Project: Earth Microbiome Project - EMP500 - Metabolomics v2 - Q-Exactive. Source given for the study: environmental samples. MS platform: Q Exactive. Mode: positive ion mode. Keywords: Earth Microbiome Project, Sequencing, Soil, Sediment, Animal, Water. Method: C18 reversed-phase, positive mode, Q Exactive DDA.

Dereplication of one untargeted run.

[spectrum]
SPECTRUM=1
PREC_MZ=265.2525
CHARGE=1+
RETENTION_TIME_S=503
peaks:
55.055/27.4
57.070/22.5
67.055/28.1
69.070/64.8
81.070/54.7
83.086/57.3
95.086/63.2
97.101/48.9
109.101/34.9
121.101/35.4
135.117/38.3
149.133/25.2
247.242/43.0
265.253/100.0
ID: The ion is C18H33O+. Likely class: Fatty Acyls.
Assigned peaks: 265.253 C18H33O+ (precursor) | 247.242 C18H31+ | 149.133 C11H17+ | 109.101 C8H13+ | 97.101 C7H13+ | 95.086 C7H11+ | 83.086 C6H11+ | 81.070 C6H9+ | 69.070 C5H9+ | 67.055 C5H7+ | 57.070 C4H9+ | 55.055 C4H7+

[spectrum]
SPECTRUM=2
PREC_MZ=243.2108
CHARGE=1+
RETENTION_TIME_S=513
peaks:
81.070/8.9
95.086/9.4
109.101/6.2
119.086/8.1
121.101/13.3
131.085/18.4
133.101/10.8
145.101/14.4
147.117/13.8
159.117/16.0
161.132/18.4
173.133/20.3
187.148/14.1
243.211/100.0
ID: The ion is C18H27+.
Assigned peaks: 243.211 C18H27+ (precursor) | 187.148 C14H19+ | 173.133 C13H17+ | 161.132 C12H17+ | 159.117 C12H15+ | 147.117 C11H15+ | 145.101 C11H13+ | 131.085 C10H11+ | 119.086 C9H11+ | 109.101 C8H13+ | 95.086 C7H11+ | 81.070 C6H9+

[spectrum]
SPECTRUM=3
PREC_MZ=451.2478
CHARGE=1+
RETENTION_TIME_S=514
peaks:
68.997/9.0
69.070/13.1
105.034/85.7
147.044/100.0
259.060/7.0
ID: The ion is C28H35O5+.
Assigned peaks: 259.060 C14H11O5+ | 147.044 C9H7O2+ | 105.034 C7H5O+ | 69.070 C5H9+ | 68.997 C3HO2+

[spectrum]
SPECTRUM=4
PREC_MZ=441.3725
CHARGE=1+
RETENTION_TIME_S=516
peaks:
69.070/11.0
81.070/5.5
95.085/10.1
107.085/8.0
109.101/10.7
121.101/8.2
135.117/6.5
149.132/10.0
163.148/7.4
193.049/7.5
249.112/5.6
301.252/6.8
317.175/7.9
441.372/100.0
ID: C30H49O2+; most likely C30H48O2 as [M+H]+. No structure assigned.
Possible structures for C30H48O2 [M+H]+ (probability): 11-oxo-alpha-amyrin, CC1CCC2(C)CCC3(C)C(=CC(=O)C4C5(C)CCC(O)C(C)(C)C5CCC43C)C2C1C, p=0.26 | 11-oxo-beta-amyrin, CC1(C)CCC2(C)CCC3(C)C(=CC(=O)C4C5(C)CCC(O)C(C)(C)C5CCC43C)C2C1, p=0.18 | 22-Hydoxy-2-hopen-1-one, CC(C)(O)C1CCC2(C)C1CCC1(C)C2CCC2C3(C)C(=O)C=CC(C)(C)C3CCC21C, p=0.03 | something else, p=0.53
Assigned peaks: 441.372 C30H49O2+ (precursor) | 301.252 C21H33O+ | 163.148 C12H19+ | 149.132 C11H17+ | 109.101 C8H13+ | 107.085 C8H11+ | 95.085 C7H11+ | 81.070 C6H9+ | 69.070 C5H9+

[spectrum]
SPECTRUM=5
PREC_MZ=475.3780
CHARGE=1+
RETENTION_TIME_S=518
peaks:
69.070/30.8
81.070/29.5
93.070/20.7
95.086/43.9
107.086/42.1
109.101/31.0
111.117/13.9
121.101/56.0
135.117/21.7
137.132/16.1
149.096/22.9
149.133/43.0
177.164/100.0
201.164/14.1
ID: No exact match. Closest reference: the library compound, CC(C(O)C=CC(C)(C)O)C1CCC2(C)C3C(=O)C=C4C(CCC(O)C4(C)C)C3(C)CCC12C ([M+H]+ 473.3625), shifted by +2.0157 (+H2). That gives C30H50O4 ([M+H]+). The scaffold is a hypothesis.
Assigned peaks: 201.164 C15H21+ | 177.164 C13H21+ | 149.133 C11H17+ | 149.096 C10H13O+ | 137.132 C10H17+ | 111.117 C8H15+ | 109.101 C8H13+ | 107.086 C8H11+ | 95.086 C7H11+ | 93.070 C7H9+ | 81.070 C6H9+ | 69.070 C5H9+
